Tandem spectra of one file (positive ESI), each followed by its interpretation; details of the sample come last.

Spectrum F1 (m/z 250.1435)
84.045 (1, C4H6NO+), 98.060 (2, C5H8NO+), 100.112 (9, C6H14N+), 101.060 (2, C5H9O2+), 104.071 (2, C4H10NO2+), 111.044 (4, C6H7O2+), 126.055 (3, C6H8NO2+), 140.071 (3, C7H10NO2+), 141.055 (2, C7H9O3+), 158.082 (2, C7H12NO3+ (C7H8 lost)), 169.065 (3, C12H9O+ (C2H11NO2 lost)), 178.054 (3), 182.081 (1, C9H12NO3+ (C5H8 lost)), 204.101 (4, C12H14NO2+ (C2H6O lost)), 206.118 (2, C12H16NO2+ (C2H4O lost)), 222.043 (7), 222.112 (2, C12H16NO3+ (C2H4 lost)), 226.923 (2), 232.097 (6), 232.135 (6), 240.055 (2), 250.144 (100, C14H20NO3+ precursor)
Result: Ion formula C14H20NO3+; adduct and structure open. Retention 72 s.

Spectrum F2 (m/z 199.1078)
84.045 (4, C4H6NO+), 93.070 (4, C7H9+), 95.049 (5, C6H7O+), 97.008 (4), 97.076 (6, C5H9N2+), 100.076 (4, C5H10NO+ (C4H5NO2 lost)), 100.112 (14, C6H14N+ (C3HNO3 lost)), 106.992 (14), 125.003 (21), 125.071 (48, C6H9N2O+ (C3H6O2 lost)), 135.081 (5), 139.076 (6, C8H11O2+ (CH4N2O lost)), 140.070 (5, C7H10NO2+ (C2H5NO lost)), 153.054 (5, C8H9O3+ (CH6N2 lost)), 153.102 (100, C8H13N2O+ (CH2O2 lost)), 154.086 (4, C8H12NO2+ (CH3NO lost)), 157.097 (8, C7H13N2O2+ (C2H2O lost)), 158.003 (10), 171.113 (5, C8H15N2O2+ (CO lost)), 176.013 (5), 181.097 (61, C9H13N2O2+ (H2O lost)), 199.108 (71, C9H15N2O3+ precursor)
Result: Ion formula C9H15N2O3+; adduct and structure open. Retention 73 s.

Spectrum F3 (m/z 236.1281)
88.076 (1, C4H10NO+), 111.044 (1, C6H7O2+), 115.039 (1, C5H7O3+), 132.102 (1, C6H14NO2+), 138.055 (1, C7H8NO2+ (C6H10O lost)), 141.054 (1, C7H9O3+ (C6H9N lost)), 146.081 (1, C6H12NO3+ (C7H6 lost)), 155.070 (1, C8H11O3+ (C5H7N lost)), 162.091 (2, C10H12NO+ (C3H6O2 lost)), 169.049 (1), 174.128 (1, C12H16N+ (CH2O3 lost)), 176.071 (1, C10H10NO2+ (C3H8O lost)), 176.107 (2, C11H14NO+ (C2H4O2 lost)), 183.065 (1), 190.086 (2, C11H12NO2+ (C2H6O lost)), 190.123 (3, C12H16NO+ (CH2O2 lost)), 192.101 (2), 201.076 (1), 218.084 (3), 218.118 (7, C13H16NO2+ (H2O lost)), 218.154 (1), 236.128 (100, C13H18NO3+ precursor)
Result: Ion formula C13H18NO3+; adduct and structure open. Retention 73 s.

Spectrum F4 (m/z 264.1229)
85.029 (2, C4H5O2+), 98.060 (2, C5H8NO+), 100.113 (4, C6H14N+), 110.060 (2, C6H8NO+), 125.060 (2, C7H9O2+), 141.070 (2, C11H9+), 142.086 (2, C7H12NO2+), 144.066 (26, C6H10NO3+), 169.064 (2, C12H9O+ (C2H9NO3 lost)), 190.071 (4), 200.107 (2, C13H14NO+ (CH2O2 + H2O lost)), 201.092 (2, C13H13O2+ (CH5NO2 lost)), 204.103 (2, C12H14NO2+ (C2H4O2 lost)), 218.116 (5), 220.133 (2, C13H18NO2+ (CO2 lost)), 229.071 (2), 232.134 (4), 236.092 (2, C12H14NO4+ (C2H4 lost)), 246.076 (2), 246.112 (8, C14H16NO3+ (H2O lost)), 246.150 (3), 264.124 (100, C14H18NO4+ precursor)
Result: Ion formula C14H18NO4+; adduct and structure open. Retention 74 s.

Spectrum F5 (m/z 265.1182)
84.045 (2, C4H6NO+), 93.070 (1, C7H9+), 97.065 (1, C6H9O+), 111.044 (1, C6H7O2+), 126.055 (4, C6H8NO2+), 145.068 (3), 170.082 (2, C8H12NO3+ (C5H5NO lost)), 179.107 (1, C11H15O2+ (C2H2N2O2 lost)), 188.093 (3, C8H14NO4+ (C5H3N lost)), 203.118 (3, C12H15N2O+ (CH2O3 lost)), 204.102 (3, C12H14NO2+ (CH3NO2 lost)), 219.115 (4), 220.097 (1, C12H14NO3+ (CH3NO lost)), 221.129 (2, C12H17N2O2+ (CO2 lost)), 229.099 (2), 230.081 (2, C13H12NO3+ (H2O + NH3 lost)), 237.124 (2, C12H17N2O3+ (CO lost)), 247.071 (2), 247.108 (32, C13H15N2O3+ (H2O lost)), 247.143 (2), 248.092 (2, C13H14NO4+ (NH3 lost)), 265.120 (100, C13H17N2O4+ precursor)
Result: Ion formula C13H17N2O4+; adduct and structure open. Retention 74 s.

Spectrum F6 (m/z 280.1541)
97.029 (1, C5H5O2+), 97.065 (1, C6H9O+), 100.113 (5, C6H14N+), 101.060 (2, C5H9O2+), 115.086 (1), 120.081 (1, C8H10N+), 127.039 (1, C6H7O3+), 149.061 (1, C9H9O2+), 155.070 (1, C8H11O3+), 192.102 (1, C11H14NO2+ (C4H8O2 lost)), 216.102 (1, C13H14NO2+ (C2H8O2 lost)), 216.139 (1, C14H18NO+ (CH2O2 + H2O lost)), 220.133 (2, C13H18NO2+ (C2H4O2 lost)), 227.091 (1), 234.113 (1, C13H16NO3+ (C2H6O lost)), 244.097 (2), 244.135 (2), 248.093 (1), 262.105 (4), 262.144 (3, C15H20NO3+ (H2O lost)), 263.104 (2), 280.155 (100, C15H22NO4+ precursor)
Result: Ion formula C15H22NO4+; adduct and structure open. Retention 75 s.

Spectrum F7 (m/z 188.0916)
83.050 (16, C5H7O+), 84.045 (73, C4H6NO+), 86.061 (19, C4H8NO+), 96.045 (17, C5H6NO+ (C3H8O3 lost)), 97.029 (8, C5H5O2+ (C3H9NO2 lost)), 98.061 (9, C5H8NO+ (C3H6O3 lost)), 99.044 (10, C5H7O2+ (C3H7NO2 lost)), 100.076 (20, C5H10NO+ (C3H4O3 lost)), 101.060 (8, C5H9O2+ (C3H5NO2 lost)), 110.060 (24, C6H8NO+ (C2H6O3 lost)), 111.044 (44, C6H7O2+ (C2H7NO2 lost)), 114.055 (37, C5H8NO2+ (C3H6O2 lost)), 124.076 (17, C7H10NO+ (CH2O2 + H2O lost)), 126.055 (47, C6H8NO2+ (C2H6O2 lost)), 128.071 (100, C6H10NO2+ (C2H4O2 lost)), 129.055 (12, C6H9O3+ (C2H5NO lost)), 142.086 (25, C7H12NO2+ (CH2O2 lost)), 146.081 (55, C6H12NO3+ (C2H2O lost)), 152.070 (15, C8H10NO2+ (2 H2O lost)), 156.066 (30, C7H10NO3+ (CH4O lost)), 170.081 (44, C8H12NO3+ (H2O lost)), 188.092 (33, C8H14NO4+ precursor)
Result: Ion formula C8H14NO4+; adduct and structure open. Likely class: Organooxygen compounds. Retention 77 s.

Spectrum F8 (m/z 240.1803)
85.029 (5, C4H5O2+), 87.045 (4), 89.060 (61, C4H9O2+), 99.044 (3), 103.039 (24, C4H7O3+), 107.070 (6, C4H11O3+), 124.076 (2), 133.086 (36), 151.096 (7, C6H15O4+ (C4H11NO lost)), 165.076 (5), 166.123 (3), 177.112 (7, C8H17O4+ (C2H9NO lost)), 180.102 (2), 180.138 (3), 194.081 (5), 194.117 (3), 195.123 (100, C8H19O5+ (C2H7N lost)), 222.041 (3), 222.076 (8), 222.112 (4), 222.147 (7), 223.108 (3)
Result: Likely formula C10H22O5 ([M+NH4]+, ion C10H26NO5+). Likely class: Organooxygen compounds. Retention 78 s.
Ranked candidates for C10H22O5 [M+NH4]+: 3,6,9,12-Tetraoxatetradecan-1-ol, CCOCCOCCOCCOCCO, p=0.43 | none of these, p=0.57

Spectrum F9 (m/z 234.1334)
75.045 (22, C3H7O2+), 84.045 (22, C4H6NO+), 98.061 (32, C5H8NO+), 99.045 (28, C5H7O2+), 101.060 (26, C5H9O2+), 102.055 (28, C4H8NO2+), 104.071 (100, C4H10NO2+), 110.061 (26, C6H8NO+), 116.071 (21, C5H10NO2+), 125.060 (25, C7H9O2+), 140.070 (31, C7H10NO2+ (C3H10O3 lost)), 142.086 (30, C7H12NO2+ (C3H8O3 lost)), 152.071 (33, C8H10NO2+ (C2H10O3 lost)), 157.086 (21, C8H13O3+ (C2H7NO2 lost)), 166.086 (23, C9H12NO2+ (CH8O3 lost)), 170.082 (25, C8H12NO3+ (C2H8O2 lost)), 184.098 (22, C9H14NO3+ (CH6O2 lost)), 202.107 (25, C9H16NO4+ (CH4O lost)), 206.103 (39, C8H16NO5+ (C2H4 lost)), 210.951 (20), 216.103 (26), 216.123 (25, C10H18NO4+ (H2O lost))
Result: Likely formula C10H19NO5 ([M+H]+, ion C10H20NO5+). Retention 79 s.

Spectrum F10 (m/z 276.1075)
84.045 (5, C4H6NO+), 85.029 (3), 96.045 (5, C5H6NO+), 97.029 (3), 98.060 (7, C5H8NO+), 99.045 (2), 109.029 (3), 126.055 (15, C6H8NO2+), 127.039 (2), 138.055 (100, C7H8NO2+), 138.091 (2), 144.066 (20, C6H10NO3+), 168.066 (15, C8H10NO3+), 173.129 (3), 186.076 (12, C8H12NO4+ (C3H6O3 lost)), 231.134 (2), 241.070 (2), 241.107 (3), 258.114 (3)
Result: Ion formula C11H18NO7+; adduct and structure open. Likely class: Organooxygen compounds. Retention 79 s.

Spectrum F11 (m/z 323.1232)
95.050 (4, C6H7O+), 113.060 (4, C6H9O2+), 121.065 (4, C8H9O+), 135.081 (3, C9H11O+), 140.071 (3, C7H10NO2+), 188.106 (4, C12H14NO+), 216.102 (4, C13H14NO2+), 233.128 (4), 259.106 (7), 260.091 (5), 261.124 (7, C14H17N2O3+ (CH2O3 lost)), 262.107 (4, C14H16NO4+ (CH3NO2 lost)), 277.119 (15, C14H17N2O4+ (CH2O2 lost)), 278.104 (3), 279.134 (4, C14H19N2O4+ (CO2 lost)), 287.103 (13, C15H15N2O4+ (2 H2O lost)), 287.134 (3), 305.077 (5), 305.113 (35, C15H17N2O5+ (H2O lost)), 305.150 (11), 306.099 (4), 323.125 (100, C15H19N2O6+ precursor)
Result: Ion formula C15H19N2O6+; adduct and structure open. Retention 80 s.

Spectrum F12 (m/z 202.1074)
83.050 (28, C5H7O+), 84.045 (98, C4H6NO+), 88.040 (71, C3H6NO2+), 98.060 (74, C5H8NO+), 98.097 (38, C6H12N+), 99.045 (26, C5H7O2+), 100.077 (25, C5H10NO+), 110.061 (26, C6H8NO+ (C3H8O3 lost)), 111.044 (52, C6H7O2+ (C3H9NO2 lost)), 114.055 (22, C5H8NO2+ (C4H8O2 lost)), 116.107 (35, C6H14NO+ (C3H2O3 lost)), 125.060 (31, C7H9O2+ (C2H7NO2 lost)), 126.055 (53, C6H8NO2+ (C3H8O2 lost)), 128.071 (52, C6H10NO2+ (C3H6O2 lost)), 130.008 (26), 140.071 (58, C7H10NO2+ (C2H6O2 lost)), 142.086 (40, C7H12NO2+ (C2H4O2 lost)), 144.102 (100, C7H14NO2+ (C2H2O2 lost)), 156.138 (34), 170.081 (24, C8H12NO3+ (CH4O lost)), 184.097 (67, C9H14NO3+ (H2O lost)), 202.107 (94, C9H16NO4+ precursor)
Result: Ion formula C9H16NO4+; adduct and structure open. Retention 81 s.

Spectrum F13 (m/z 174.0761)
82.029 (4), 86.061 (18, C4H8NO+ (C3H4O3 lost)), 88.076 (10, C4H10NO+ (C3H2O3 lost)), 96.045 (18, C5H6NO+ (C2H6O3 lost)), 98.061 (6, C5H8NO+ (C2H4O3 lost)), 100.040 (16, C4H6NO2+ (C3H6O2 lost)), 114.055 (25, C5H8NO2+ (C2H4O2 lost)), 124.040 (2), 128.071 (100, C6H10NO2+ (CH2O2 lost)), 132.066 (66, C5H10NO3+ (C2H2O lost)), 142.050 (17, C6H8NO3+ (CH4O lost)), 156.066 (24, C7H10NO3+ (H2O lost)), 174.076 (14, C7H12NO4+ precursor)
Result: Likely formula C7H11NO4 ([M+H]+, ion C7H12NO4+). Likely class: Carboxylic acids and derivatives. Retention 83 s.

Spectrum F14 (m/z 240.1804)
87.045 (2), 89.060 (52, C4H9O2+), 99.044 (3), 103.039 (29, C4H7O3+), 107.071 (5, C4H11O3+), 131.070 (2), 133.086 (30), 150.091 (2), 151.097 (7, C6H15O4+ (C4H11NO lost)), 165.076 (3), 172.097 (2), 177.112 (6, C8H17O4+ (C2H9NO lost)), 180.138 (3), 181.097 (2), 194.081 (4), 195.123 (100, C8H19O5+ (C2H7N lost)), 208.060 (4), 222.040 (3), 222.076 (6), 222.111 (5), 222.147 (5), 223.107 (4)
Result: Likely formula C10H22O5 ([M+NH4]+, ion C10H26NO5+). Likely class: Organooxygen compounds. Retention 84 s.
Ranked candidates for C10H22O5 [M+NH4]+: 3,6,9,12-Tetraoxatetradecan-1-ol, CCOCCOCCOCCOCCO, p=0.43 | none of these, p=0.57

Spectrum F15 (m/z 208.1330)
79.055 (1, C6H7+), 84.960 (3), 85.029 (2, C4H5O2+), 99.044 (4, C5H7O2+), 102.055 (7, C4H8NO2+), 103.054 (5, C8H7+), 107.050 (4, C7H7O+), 120.081 (1, C8H10N+ (C4H8O2 lost)), 121.084 (1), 131.049 (14, C9H7O+ (C3H11NO lost)), 143.997 (1), 148.076 (2, C9H10NO+ (C3H8O lost)), 149.060 (5, C9H9O2+ (C3H9N lost)), 162.091 (4, C10H12NO+ (C2H6O lost)), 164.070 (2, C9H10NO2+ (C3H8 lost)), 174.985 (2), 177.066 (1), 184.969 (4), 190.050 (2), 190.086 (8), 190.122 (4, C12H16NO+ (H2O lost)), 208.133 (100, C12H18NO2+ precursor)
Result: Ion formula C12H18NO2+; adduct and structure open. Retention 87 s.

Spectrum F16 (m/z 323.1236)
83.050 (5, C5H7O+), 120.081 (6, C8H10N+), 135.080 (4, C9H11O+), 138.055 (5, C7H8NO2+), 140.071 (4, C7H10NO2+), 143.086 (5, C11H11+), 149.060 (4, C9H9O2+), 216.102 (8, C13H14NO2+), 234.112 (4), 259.108 (6, C14H15N2O3+ (CH2O2 + H2O lost)), 260.091 (6), 261.124 (4, C14H17N2O3+ (CH2O3 lost)), 263.102 (7, C13H15N2O4+ (C2H4O2 lost)), 277.118 (21, C14H17N2O4+ (CH2O2 lost)), 278.101 (4), 279.134 (5, C14H19N2O4+ (CO2 lost)), 287.102 (8, C15H15N2O4+ (2 H2O lost)), 305.076 (5), 305.113 (37, C15H17N2O5+ (H2O lost)), 305.149 (9), 306.101 (9), 323.124 (100, C15H19N2O6+ precursor)
Result: Ion formula C15H19N2O6+; adduct and structure open. Retention 87 s.

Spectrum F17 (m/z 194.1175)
79.055 (1, C6H7+), 91.055 (6, C7H7+), 93.070 (1, C7H9+), 107.050 (1, C7H7O+ (C4H9NO lost)), 108.081 (2, C7H10N+ (C4H6O2 lost)), 121.089 (4, C8H11N+•), 134.096 (1, C9H12N+ (C2H4O2 lost)), 135.044 (15, C8H7O2+ (C3H9N lost)), 138.055 (2, C7H8NO2+ (C4H8 lost)), 138.091 (2, C8H12NO+ (C3H4O lost)), 147.117 (4), 148.075 (3, C9H10NO+ (C2H6O lost)), 148.112 (6, C10H14N+ (CH2O2 lost)), 150.091 (3, C9H12NO+ (C2H4O lost)), 152.071 (2, C8H10NO2+ (C3H6 lost)), 162.091 (2, C10H12NO+ (CH4O lost)), 166.048 (1), 166.086 (3, C9H12NO2+ (C2H4 lost)), 176.034 (2), 176.070 (6), 176.107 (11, C11H14NO+ (H2O lost)), 194.117 (100, C11H16NO2+ precursor)
Result: Ion formula C11H16NO2+; adduct and structure open. Retention 88 s.

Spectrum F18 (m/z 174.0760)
82.029 (3), 86.061 (16, C4H8NO+ (C3H4O3 lost)), 88.076 (9, C4H10NO+ (C3H2O3 lost)), 96.045 (19, C5H6NO+ (C2H6O3 lost)), 98.060 (5, C5H8NO+ (C2H4O3 lost)), 100.040 (18, C4H6NO2+ (C3H6O2 lost)), 114.055 (24, C5H8NO2+ (C2H4O2 lost)), 128.071 (100, C6H10NO2+ (CH2O2 lost)), 132.066 (67, C5H10NO3+ (C2H2O lost)), 142.050 (18, C6H8NO3+ (CH4O lost)), 156.066 (24, C7H10NO3+ (H2O lost)), 174.076 (13, C7H12NO4+ precursor)
Result: Likely formula C7H11NO4 ([M+H]+, ion C7H12NO4+). Likely class: Carboxylic acids and derivatives. Retention 89 s.

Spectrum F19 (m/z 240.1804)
87.044 (2), 89.060 (55, C4H9O2+), 99.044 (3), 103.039 (30, C4H7O3+), 107.071 (6, C4H11O3+), 133.086 (35), 151.097 (6, C6H15O4+ (C4H11NO lost)), 165.075 (3), 177.112 (7, C8H17O4+ (C2H9NO lost)), 178.086 (2), 194.081 (4), 194.118 (2), 195.123 (100, C8H19O5+ (C2H7N lost)), 208.060 (2), 222.075 (6), 222.110 (5), 222.148 (5), 223.108 (3)
Result: Likely formula C10H22O5 ([M+NH4]+, ion C10H26NO5+). Retention 90 s.
Ranked candidates for C10H22O5 [M+NH4]+: 3,6,9,12-Tetraoxatetradecan-1-ol, CCOCCOCCOCCOCCO, p=0.43 | none of these, p=0.57

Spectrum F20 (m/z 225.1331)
83.050 (3), 87.045 (6, C4H7O2+), 89.060 (52, C4H9O2+), 97.065 (4, C6H9O+), 101.060 (100, C5H9O2+), 107.071 (6, C4H11O3+), 107.086 (3), 119.070 (8, C5H11O3+), 119.086 (3), 123.081 (3), 133.076 (5), 137.060 (3), 137.096 (4), 145.086 (15, C7H13O3+ (C2H8O3 lost)), 163.096 (5, C7H15O4+ (C2H6O2 lost)), 165.091 (3), 175.087 (4), 179.118 (4), 189.104 (3), 207.078 (11), 207.114 (12), 208.097 (3)
Result: Likely formula C9H20O6 ([M+H]+, ion C9H21O6+). Retention 92 s.

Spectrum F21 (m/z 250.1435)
101.060 (2, C5H9O2+), 104.071 (3, C4H10NO2+), 126.055 (2, C6H8NO2+), 140.070 (1, C7H10NO2+), 141.055 (1, C7H9O3+), 141.070 (2, C11H9+), 155.070 (2, C8H11O3+ (C6H9N lost)), 169.050 (2), 169.065 (4, C12H9O+ (C2H11NO2 lost)), 176.107 (2, C11H14NO+ (C3H6O2 lost)), 188.108 (1, C12H14NO+ (C2H6O2 lost)), 190.123 (2, C12H16NO+ (C2H4O2 lost)), 197.045 (1), 197.081 (1), 201.091 (2, C13H13O2+ (CH7NO lost)), 204.102 (3, C12H14NO2+ (C2H6O lost)), 204.138 (1, C13H18NO+ (CH2O2 lost)), 222.044 (2), 226.924 (2), 232.097 (6), 232.134 (9, C14H18NO2+ (H2O lost)), 250.144 (100, C14H20NO3+ precursor)
Result: Ion formula C14H20NO3+; adduct and structure open. Retention 93 s.

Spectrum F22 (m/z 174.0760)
82.029 (3), 86.061 (17, C4H8NO+ (C3H4O3 lost)), 88.076 (10, C4H10NO+ (C3H2O3 lost)), 96.045 (18, C5H6NO+ (C2H6O3 lost)), 98.061 (5, C5H8NO+ (C2H4O3 lost)), 100.040 (13, C4H6NO2+ (C3H6O2 lost)), 114.055 (23, C5H8NO2+ (C2H4O2 lost)), 128.071 (100, C6H10NO2+ (CH2O2 lost)), 132.066 (54, C5H10NO3+ (C2H2O lost)), 142.050 (15, C6H8NO3+ (CH4O lost)), 156.066 (23, C7H10NO3+ (H2O lost)), 174.076 (10, C7H12NO4+ precursor)
Result: Likely formula C7H11NO4 ([M+H]+, ion C7H12NO4+). Likely class: Carboxylic acids and derivatives. Retention 95 s.

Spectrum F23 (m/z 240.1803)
89.060 (47, C4H9O2+), 103.039 (22, C4H7O3+), 107.070 (4, C4H11O3+), 133.086 (34), 151.096 (7, C6H15O4+ (C4H11NO lost)), 165.076 (2), 177.112 (7, C8H17O4+ (C2H9NO lost)), 195.123 (100, C8H19O5+ (C2H7N lost)), 222.076 (4), 222.110 (3), 222.148 (3)
Result: Likely formula C10H22O5 ([M+NH4]+, ion C10H26NO5+). Likely class: Organooxygen compounds. Retention 96 s.
Ranked candidates for C10H22O5 [M+NH4]+: 3,6,9,12-Tetraoxatetradecan-1-ol, CCOCCOCCOCCOCCO, p=0.43 | none of these, p=0.57

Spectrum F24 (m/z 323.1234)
86.097 (4, C5H12N+), 87.044 (4, C4H7O2+), 95.050 (6, C6H7O+), 109.065 (4, C7H9O+), 110.060 (5, C6H8NO+), 124.076 (6, C7H10NO+), 133.065 (5, C9H9O+), 138.091 (5, C8H12NO+), 175.076 (4, C11H11O2+), 213.091 (4, C14H13O2+), 232.097 (4, C13H14NO3+ (C2H5NO3 lost)), 259.106 (8, C11H17NO6+•), 261.123 (6, C14H17N2O3+ (CH2O3 lost)), 263.102 (5), 277.118 (13, C14H17N2O4+ (CH2O2 lost)), 278.101 (5), 279.135 (8, C14H19N2O4+ (CO2 lost)), 287.102 (9), 305.113 (35, C15H17N2O5+ (H2O lost)), 305.150 (11), 306.100 (10), 323.124 (100, C15H19N2O6+ precursor)
Result: Ion formula C15H19N2O6+; adduct and structure open. Retention 98 s.

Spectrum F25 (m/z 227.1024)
84.045 (60, C4H6NO+), 93.071 (3), 100.113 (4), 116.071 (100, C5H10NO2+), 121.065 (3), 121.102 (3), 123.081 (3), 124.076 (3), 128.071 (3), 135.044 (3), 135.081 (3), 137.060 (3), 149.061 (2), 163.075 (3), 167.071 (2), 167.082 (3), 181.097 (32, C9H13N2O2+ (CH2O2 lost)), 182.082 (3), 209.093 (38, C10H13N2O3+ (H2O lost)), 209.166 (3), 210.076 (2), 227.104 (36, C10H15N2O4+ precursor)
Result: Ion formula C10H15N2O4+; adduct and structure open. Likely class: Carboxylic acids and derivatives. Retention 98 s.

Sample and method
Source given for the study: environmental samples
Instrument: Q Exactive
Study design: Dissolved organic matter was collected from seawater at reef and nearshore sites around Aruba to profile its chemistry by untargeted mass spectrometry. Reef and nearshore site types are compared, with extraction and analysis blanks included.
Material: seawater dissolved organic matter
Setting: nearshore
Depth (m): 11
Extract: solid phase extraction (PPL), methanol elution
Method: C18 reverse phase, Q Exactive
Project: DOM samples from Aruba 2019
Keywords: dissolved organic matter
